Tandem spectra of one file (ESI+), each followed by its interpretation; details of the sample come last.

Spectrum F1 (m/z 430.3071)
79.0545:8[C6H7+] 81.0701:26[C6H9+] 83.0858:15[C6H11+] 93.0699:10[C7H9+] 95.0856:14[C7H11+] 97.1014:21[C7H13+] 106.0653:6[C7H8N+] 107.0856:11[C8H11+] 109.1013:10[C8H13+] 111.0805:6[C7H11O+] 121.1013:11 123.1169:10[C9H15+] 125.0962:20 134.0602:20[C8H8NO+] 134.0712:100[C7H8N3+] 135.1167:7[C10H15+] 141.1274:19[C9H17O+] 148.0757:9[C9H10NO+] 189.1124:8 216.1751:7[C15H22N+] 234.1854:22[C15H24NO+] 246.1490:15[C15H20NO2+] 246.1860:5[C16H24NO+] 261.2216:6[C18H29O+] 279.2321:12[C18H31O2+] 402.2998:10 412.2956:12[C25H38N3O2+] 430.3075:38[C25H40N3O3+ (precursor)]
-> Formula only (level 4): C25H39N3O3, [M+H]+. Eluted at 391 s.

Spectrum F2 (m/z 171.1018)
79.0544:24[C6H7+] 81.0660:4 81.0700:25[C6H9+] 83.0493:7[C5H7O+] 83.0857:68[C6H11+] 87.0445:4[C4H7O2+] 91.0541:4[C7H7+] 93.0699:7[C7H9+] 95.0491:6[C6H7O+] 97.1013:100[C7H13+] 107.0856:29[C8H11+] 111.0443:7[C6H7O2+] 111.0806:10[C7H11O+] 125.0962:44 128.0620:8 129.0698:6 143.0855:17 153.0913:9[C9H13O2+] 156.0935:22 158.8194:4 171.1032:8[C9H15O3+ (precursor)]
-> Level 3: related to the [M+H]+ ion of Terrein, CCCC1CC(=O)C(=O)C1=O, with +CH4 (+16.0313 Da). 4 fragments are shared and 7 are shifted. Formula C9H14O3, [M+H]+. The scaffold is a hypothesis. Eluted at 187 s.

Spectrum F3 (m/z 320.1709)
83.0493:17[C5H7O+] 83.0858:50[C6H11+] 85.0286:16[C4H5O2+] 95.0856:11[C7H11+] 99.0441:12[C5H7O2+] 109.0649:6[C7H9O+] 111.0442:46[C6H7O2+] 111.0806:32[C7H11O+] 123.0443:7[C7H7O2+] 124.0755:6 129.0548:17[C6H9O3+] 129.0911:7[C7H13O2+] 139.0752:20[C8H11O2+] 147.0443:10[C9H7O2+] 148.0477:11 157.0862:43[C8H13O3+] 165.0557:9[C9H9O3+] 167.0342:39[C8H7O4+] 168.0374:40 175.0967:75[C8H15O4+] 199.0961:8[C10H15O4+] 274.1804:6 285.1333:100[C14H21O6+] 285.1646:9 302.1432:8 302.1766:18 302.2124:43 303.1439:56[C14H23O7+]
-> Likely formula C14H22O7 ([M+NH4]+, ion C14H26NO7+). Eluted at 184 s.

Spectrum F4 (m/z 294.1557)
86.0602:8[C4H8NO+] 86.0967:17[C5H12N+] 87.0443:61[C4H7O2+] 88.0395:12[C3H6NO2+] 97.0286:8[C5H5O2+] 98.0600:12[C5H8NO+] 98.9755:7 115.0755:59[C6H11O2+] 127.0391:7[C6H7O3+] 132.0656:5[C5H10NO3+] 132.1022:15[C6H14NO2+] 143.0578:5 144.1023:13[C7H14NO2+] 161.0654:8 164.0709:8[C9H10NO2+] 173.0126:8 180.0883:6 186.1129:9[C9H16NO3+] 191.0226:5 194.0819:6[C10H12NO3+] 210.1125:32[C11H16NO3+] 212.1280:12[C11H18NO3+] 230.1393:37[C11H20NO4+] 240.1232:7[C12H18NO4+] 248.1499:6[C11H22NO5+] 258.1340:86[C12H20NO5+] 276.1447:100[C12H22NO6+] 294.1562:30[C12H24NO7+ (precursor)]
-> Likely formula C12H23NO7 ([M+H]+, ion C12H24NO7+). Likely class: Carboxylic acids and derivatives. Eluted at 27 s.

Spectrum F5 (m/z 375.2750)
81.0338:44[C5H5O+] 81.0701:28[C6H9+] 83.0494:54[C5H7O+] 83.0859:8[C6H11+] 85.0286:28[C4H5O2+] 85.1013:22[C6H13+] 87.0442:5[C4H7O2+] 93.0700:7[C7H9+] 95.0856:55[C7H11+] 97.1013:6[C7H13+] 99.0441:29[C5H7O2+] 103.0390:6[C4H7O3+] 105.0699:6[C8H9+] 107.0856:8[C8H11+] 109.1013:27[C8H13+] 111.0442:35[C6H7O2+] 111.1167:6[C8H15+] 119.0856:11[C9H11+] 121.1013:6 123.1170:13[C9H15+] 129.0547:100[C6H9O3+] 133.1014:9 135.1168:5[C10H15+] 145.1013:5[C11H13+] 147.0653:24[C6H11O4+] 147.1169:5[C11H15+] 211.2062:11[C14H27O+] 357.2649:35[C20H37O5+]
-> Likely formula C20H38O6 ([M+H]+, ion C20H39O6+). Eluted at 369 s.
Ranked candidates for C20H38O6 [M+H]+: CCCCCCCCCCCCCC(=O)OCC(O)C1OCC(O)C1O, p=0.16; CCCCCCCCCCCCCC(=O)OC(CO)C1OCC(O)C1O, p=0.06; something else, p=0.78

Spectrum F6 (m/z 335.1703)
79.0546:9[C6H7+] 81.0337:32[C5H5O+] 81.0701:9[C6H9+] 83.0494:47[C5H7O+] 83.0858:27[C6H11+] 85.0286:11[C4H5O2+] 87.0443:4[C4H7O2+] 93.0700:6[C7H9+] 97.1013:88[C7H13+] 99.0442:13[C5H7O2+] 107.0856:22[C8H11+] 111.0442:67[C6H7O2+] 111.0803:3 125.0962:100 129.0547:54[C6H9O3+] 135.0806:9 143.1069:5[C8H15O2+] 147.0652:4 153.0912:10[C9H13O2+] 171.1019:14[C9H15O3+] 189.1123:67[C9H17O4+] 243.1229:5[C12H19O5+] 263.1281:3 299.1491:30[C15H23O6+] 317.1613:10
-> Likely formula C15H26O8 ([M+H]+, ion C15H27O8+). Eluted at 162 s.

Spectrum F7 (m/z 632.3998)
79.0546:24[C6H7+] 81.0700:33[C6H9+] 83.0493:21[C5H7O+] 93.0701:21[C7H9+] 95.0492:21[C6H7O+] 95.0856:25[C7H11+] 97.1012:56[C7H13+] 105.0700:16[C8H9+] 107.0854:38[C8H11+] 109.1014:31[C8H13+] 111.0441:14[C6H7O2+] 111.0805:17[C7H11O+] 119.0857:20[C9H11+] 121.1010:17 125.0963:90 135.0805:21 147.1167:16[C11H15+] 153.0907:16[C9H13O2+] 167.1064:14[C10H15O2+] 171.1018:23[C9H15O3+] 189.1120:70[C9H17O4+] 227.1282:100[C12H19O4+] 245.1391:18[C12H21O5+] 277.2166:18[C18H29O2+] 397.2222:21[C21H33O7+] 409.2601:33[C23H37O6+] 415.2328:33[C21H35O8+] 579.3522:20[C32H51O9+]
-> Likely formula C32H54O11 ([M+NH4]+, ion C32H58NO11+). Eluted at 337 s.

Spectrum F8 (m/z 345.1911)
79.0545:7[C6H7+] 81.0337:31[C5H5O+] 81.0702:11[C6H9+] 83.0494:54[C5H7O+] 83.0858:6[C6H11+] 85.0286:11[C4H5O2+] 93.0700:16[C7H9+] 95.0856:14[C7H11+] 97.0650:18[C6H9O+] 99.0442:11[C5H7O2+] 107.0857:20[C8H11+] 109.1013:7[C8H13+] 111.0442:76[C6H7O2+] 111.0806:7[C7H11O+] 111.1170:4[C8H15+] 121.1013:7 129.0547:100[C6H9O3+] 135.1169:76[C10H15+] 145.1014:8[C11H13+] 153.1276:42[C10H17O+] 163.1119:9[C11H15O+] 181.1220:5[C11H17O2+] 199.1329:8[C11H19O3+] 217.1437:56[C11H21O4+] 299.0904:6 313.1075:7 327.1808:34[C17H27O6+] 345.1962:9
-> The ion is C17H29O7+. Eluted at 216 s.

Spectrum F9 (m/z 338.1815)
79.0776:5 81.0336:19[C5H5O+] 83.0494:44[C5H7O+] 83.0858:79[C6H11+] 85.0285:8[C4H5O2+] 87.0444:7[C4H7O2+] 95.0855:6[C7H11+] 99.0441:19[C5H7O2+] 111.0443:64[C6H7O2+] 111.0806:48[C7H11O+] 124.0759:9 129.0544:54[C6H9O3+] 129.0909:15[C7H13O2+] 139.0756:15[C8H11O2+] 147.0657:13[C6H11O4+] 157.0860:42[C8H13O3+] 175.0967:100[C8H15O4+] 177.0547:8[C10H9O3+] 184.0738:21[C9H12O4+•] 242.9072:6 285.1336:93[C14H21O6+] 302.1408:10 302.1742:9 303.1442:75[C14H23O7+] 320.1515:14 320.1867:39
-> Likely formula C14H24O8 ([M+NH4]+, ion C14H28NO8+). Eluted at 157 s.

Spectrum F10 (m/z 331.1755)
81.0701:48[C6H9+] 83.0494:27[C5H7O+] 93.0701:39[C7H9+] 95.0493:16[C6H7O+] 95.0856:25[C7H11+] 97.0649:28[C6H9O+] 97.1015:20[C7H13+] 99.0443:23[C5H7O2+] 107.0855:22[C8H11+] 111.0441:36[C6H7O2+] 119.0856:18[C9H11+] 121.1012:89 129.0546:23[C6H9O3+] 137.0599:27[C8H9O2+] 139.1119:100[C9H15O+] 145.1011:18[C11H13+] 147.1165:17[C11H15+] 149.0963:29 161.0967:15[C11H13O+] 165.0700:18[C13H9+] 183.0807:26[C13H11O+] 187.1122:15[C13H15O+] 203.1275:70[C10H19O4+] 211.0756:32 238.0624:18 256.0738:15 271.0968:22 313.1649:22[C16H25O6+]
-> The ion is C16H27O7+. Eluted at 224 s.

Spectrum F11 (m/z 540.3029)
79.0545:4[C6H7+] 81.0336:10[C5H5O+] 81.0702:8[C6H9+] 83.0494:16[C5H7O+] 83.0858:13[C6H11+] 93.0702:5[C7H9+] 95.0855:5[C7H11+] 97.1013:40[C7H13+] 99.0442:4 107.0855:15[C8H11+] 111.0442:100[C6H7O2+] 111.0805:8[C7H11O+] 125.0962:64 129.0548:21[C6H9O3+] 135.0804:9 139.1122:4 143.1062:5[C8H15O2+] 149.0959:3 153.0911:10[C9H13O2+] 171.1023:15[C9H15O3+] 184.0733:4 189.1123:57[C9H17O4+] 227.1283:5[C12H19O4+] 263.1287:4[C15H19O4+] 299.1494:31 317.1607:18[C15H25O7+] 469.2432:48[C24H37O9+] 487.2556:11[C24H39O10+]
-> Likely formula C24H42O12 ([M+NH4]+, ion C24H46NO12+). Eluted at 227 s.
Ranked candidates for C24H42O12 [M+NH4]+: O=C(O)CCCCCCCC(=O)OCC(O)C(O)C(O)C(O)COC(=O)CCCCCCCC(=O)O (in silico), p=0.15; something else, p=0.85

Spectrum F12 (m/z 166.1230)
103.0545:1[C8H7+] 107.0493:1 107.0732:1 118.0863:1 120.0810:19[C8H10N+] 122.0604:1[C7H8NO+] 122.0966:21[C8H12N+] 123.0679:1 124.9912:1 138.0550:1 138.0912:1[C8H12NO+] 142.9667:1 143.0017:4 143.0555:1 148.0392:1 148.0757:7 148.1124:1[C10H14N+] 161.0124:7 161.0654:1 166.1230:100[C10H16NO+ (precursor)]
-> The ion is C10H16NO+. Eluted at 28 s.

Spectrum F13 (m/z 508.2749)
81.0337:10[C5H5O+] 81.0703:4 83.0494:18[C5H7O+] 83.0858:29[C6H11+] 93.0700:6[C7H9+] 95.0857:4 97.1014:18[C7H13+] 99.0442:5[C5H7O2+] 107.0856:8[C8H11+] 109.0652:5[C7H9O+] 109.1013:4 111.0442:100[C6H7O2+] 111.0807:15[C7H11O+] 125.0962:32 129.0549:10[C6H9O3+] 139.0755:7[C8H11O2+] 153.0916:5[C9H13O2+] 157.0862:12[C8H13O3+] 171.1015:5[C9H15O3+] 175.0968:23[C8H15O4+] 175.1108:3 189.1124:21[C9H17O4+] 249.1126:3 285.1327:11[C14H21O6+] 299.1498:23[C15H23O6+] 317.1602:7[C15H25O7+] 455.2276:40[C23H35O9+] 473.2376:21[C23H37O10+]
-> Likely formula C23H38O11 ([M+NH4]+, ion C23H42NO11+). Eluted at 241 s.

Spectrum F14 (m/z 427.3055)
81.0338:21[C5H5O+] 81.0702:73[C6H9+] 83.0494:65[C5H7O+] 83.0857:40[C6H11+] 85.0286:48[C4H5O2+] 91.0545:14[C7H7+] 93.0701:24[C7H9+] 95.0857:80[C7H11+] 97.1013:36[C7H13+] 99.0441:25[C5H7O2+] 105.0701:17[C8H9+] 107.0858:26[C8H11+] 109.1013:53[C8H13+] 111.0443:36[C6H7O2+] 119.0857:22[C9H11+] 121.1013:32 123.1170:29[C9H15+] 129.0547:100[C6H9O3+] 133.1013:25 135.1171:20[C10H15+] 147.0653:23[C6H11O4+] 147.1171:22[C11H15+] 149.1326:14[C11H17+] 161.1327:21[C12H17+] 175.1481:14[C13H19+] 245.2262:27[C18H29+] 263.2375:30[C18H31O+] 409.2978:18
-> The ion is C24H43O6+. Likely class: Fatty Acyls. Eluted at 370 s.
Ranked candidates: CCCCCC=CCC=CCCCCCCCC(=O)OC(CO)C1OCC(O)C1O as [M+H]+, p=0.09; CCCCCCC(O)CC=CCCCCCCCC(=O)OC(CO)C1OCC(O)C1O as [M+H-H2O]+, p=0.04; something else, p=0.87

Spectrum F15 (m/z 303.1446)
79.0544:3 81.0337:22[C5H5O+] 83.0494:46[C5H7O+] 83.0858:100[C6H11+] 85.0286:18[C4H5O2+] 93.0700:7[C7H9+] 95.0856:8[C7H11+] 99.0442:11[C5H7O2+] 111.0442:62[C6H7O2+] 111.0806:52[C7H11O+] 121.0649:5[C8H9O+] 129.0547:60[C6H9O3+] 129.0912:10[C7H13O2+] 137.0593:3 139.0755:15[C8H11O2+] 157.0861:31[C8H13O3+] 175.0967:72[C8H15O4+] 229.1067:3 285.1336:32[C14H21O6+] 303.1450:18[C14H23O7+ (precursor)]
-> The ion is C14H23O7+. Eluted at 157 s.

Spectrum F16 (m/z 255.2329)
81.0701:100[C6H9+] 83.0859:85[C6H11+] 93.0701:73[C7H9+] 95.0857:96[C7H11+] 97.0648:40[C6H9O+] 97.1014:44[C7H13+] 105.0698:24[C8H9+] 107.0857:82[C8H11+] 109.1012:66[C8H13+] 119.0854:24[C9H11+] 121.1012:65 123.1172:22[C9H15+] 125.0962:28 135.1167:47[C10H15+] 145.1016:43 147.1169:25 149.1327:51 157.1012:72 159.1168:45 163.1483:22 171.1175:51 173.0972:23 173.1332:34 185.1328:64 199.1489:72 213.1637:44 219.2113:36[C16H27+] 237.1848:24
-> The ion is C16H31O2+. Eluted at 340 s.
Ranked candidates for C16H30O2 [M+H]+: 11Z-Tetradecenyl acetate, CCC=CCCCCCCCCCCOC(C)=O, p=0.07; 9E-Tetradecenyl acetate, CCCCC=CCCCCCCCCOC(C)=O, p=0.04; 12E-Tetradecenyl acetate, CC=CCCCCCCCCCCCOC(C)=O, p=0.03; something else, p=0.86

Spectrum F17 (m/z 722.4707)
81.0701:4 87.0442:39[C4H7O2+] 89.0598:28[C4H9O2+] 93.0698:5[C7H9+] 95.0858:4[C7H11+] 103.0390:100[C4H7O3+] 107.0856:7[C8H11+] 119.0853:5[C9H11+] 121.0648:17[C8H9O+] 121.1009:4 125.0958:5 131.0707:11[C6H11O3+] 133.0859:16 133.1016:4 135.0807:9 147.0651:9[C6H11O4+] 147.0806:14[C10H11O+] 149.0961:8 163.1115:4 165.0913:9[C10H13O2+] 175.0970:7[C8H15O4+] 177.1124:4 177.1269:4[C12H17O+] 233.1902:24[C16H25O+] 235.1169:4[C10H19O6+] 277.2158:26[C18H29O2+] 705.4388:4 722.4742:21[C36H68NO13+ (precursor)]
-> Likely formula C36H64O13 ([M+NH4]+, ion C36H68NO13+). Eluted at 360 s.
Ranked candidates for C36H64O13 [M+NH4]+: CC(C)(C)CC(C)(C)c1ccc(OCCOCCOCCOCCOCCOCCOCCOCCOCCOCCOCC(=O)O)cc1, p=0.49; CCCCCCCCc1ccc(OCCOCCOCCOCCOCCOCCOCCOCCOCCOCCOCC(=O)O)cc1, p=0.27; something else, p=0.24

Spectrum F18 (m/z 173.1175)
81.0702:7[C6H9+] 83.0494:10[C5H7O+] 95.0858:4[C7H11+] 97.0650:35[C6H9O+] 99.0442:100[C5H7O2+] 101.0238:4 101.0598:11[C5H9O2+] 111.0441:21[C6H7O2+] 123.0806:6 127.0757:5[C7H11O2+] 129.0545:11[C6H9O3+] 131.0860:5 141.0911:22[C8H13O2+] 145.0655:3 145.1014:8 155.0704:21
-> The ion is C9H17O3+. Eluted at 130 s.

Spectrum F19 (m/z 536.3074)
79.0545:6[C6H7+] 81.0338:9[C5H5O+] 81.0701:11[C6H9+] 83.0494:19[C5H7O+] 83.0859:10[C6H11+] 93.0700:10[C7H9+] 95.0491:5[C6H7O+] 97.1013:26[C7H13+] 107.0857:11[C8H11+] 111.0442:100[C6H7O2+] 111.0804:5[C7H11O+] 121.1013:21 125.0962:33 129.0548:19[C6H9O3+] 139.1119:26[C9H15O+] 153.0914:5[C9H13O2+] 171.1020:8[C9H15O3+] 175.0965:5[C8H15O4+] 185.1176:5[C10H17O3+] 189.1124:29[C9H17O4+] 203.1278:31[C10H19O4+] 299.1494:18[C15H23O6+] 313.1647:26[C16H25O6+] 317.1605:10[C15H25O7+] 331.1751:7[C16H27O7+] 483.2594:50[C25H39O9+] 501.2694:14[C25H41O10+] 518.3181:7
-> Likely formula C25H42O11 ([M+NH4]+, ion C25H46NO11+). Eluted at 260 s.

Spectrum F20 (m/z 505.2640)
79.0544:6[C6H7+] 81.0337:15[C5H5O+] 81.0700:8[C6H9+] 83.0494:19[C5H7O+] 83.0857:19[C6H11+] 93.0702:7[C7H9+] 95.0492:4[C6H7O+] 97.1013:48[C7H13+] 107.0856:18[C8H11+] 111.0441:100[C6H7O2+] 111.0804:6[C7H11O+] 121.1011:5 125.0962:60 129.0546:15[C6H9O3+] 135.0803:9 139.1117:5[C9H15O+] 143.1066:5[C8H15O2+] 149.0964:4 153.0910:7[C9H13O2+] 171.1020:11[C9H15O3+] 189.1122:56[C9H17O4+] 203.1273:4 235.1332:4 263.1268:5 299.1491:26[C15H23O6+] 317.1592:10[C15H25O7+] 469.2436:30[C24H37O9+] 487.2544:6[C24H39O10+]
-> Likely formula C24H40O11 ([M+H]+, ion C24H41O11+). Eluted at 247 s.

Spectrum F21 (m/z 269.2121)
79.0546:10[C6H7+] 81.0700:41[C6H9+] 83.0858:12[C6H11+] 85.0651:8[C5H9O+] 85.1013:13[C6H13+] 93.0701:24[C7H9+] 95.0856:21[C7H11+] 97.0648:7[C6H9O+] 97.1014:9[C7H13+] 99.0805:21[C6H11O+] 105.0699:12[C8H9+] 107.0855:17[C8H11+] 109.1012:17[C8H13+] 119.0853:18[C9H11+] 121.1015:13 123.1170:10[C9H15+] 125.0963:19 135.0808:9 135.1168:19[C10H15+] 141.1277:15[C9H17O+] 149.1326:8[C11H17+] 155.1069:100[C9H15O2+] 167.1423:8[C11H19O+] 209.1333:9 213.1276:14 223.2062:11[C15H27O+] 233.1917:11 251.2016:17[C16H27O2+]
-> The ion is C16H29O3+. Eluted at 343 s.

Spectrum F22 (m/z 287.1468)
92.0495:3 95.0855:1 108.0445:7 156.0116:14 158.0067:2 215.1258:32[C9H20NaO4+] 287.1470:100[C12H24NaO6+ (precursor)]
-> Likely formula C12H24O6 ([M+Na]+, ion C12H24NaO6+). Eluted at 169 s.
Ranked candidates for C12H24O6 [M+Na]+: 3-[2-[2-(2-propoxyethoxy)ethoxy]ethoxy]propanoic acid, CCCOCCOCCOCCOCCC(=O)O, p=0.49; CC(C)OCCOCCOCCOCCC(=O)O, p=0.03; CC(O)COC(C)COC(C)COC(C)C(=O)O (in silico), p=0.03; something else, p=0.45

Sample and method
Organism listed for the study: Homo sapiens
Mass spectrometer: Q Exactive
Study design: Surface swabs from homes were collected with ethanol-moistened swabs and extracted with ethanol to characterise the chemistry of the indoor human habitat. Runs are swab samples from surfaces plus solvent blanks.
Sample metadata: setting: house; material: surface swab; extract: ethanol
Project: Homechem LCMS data
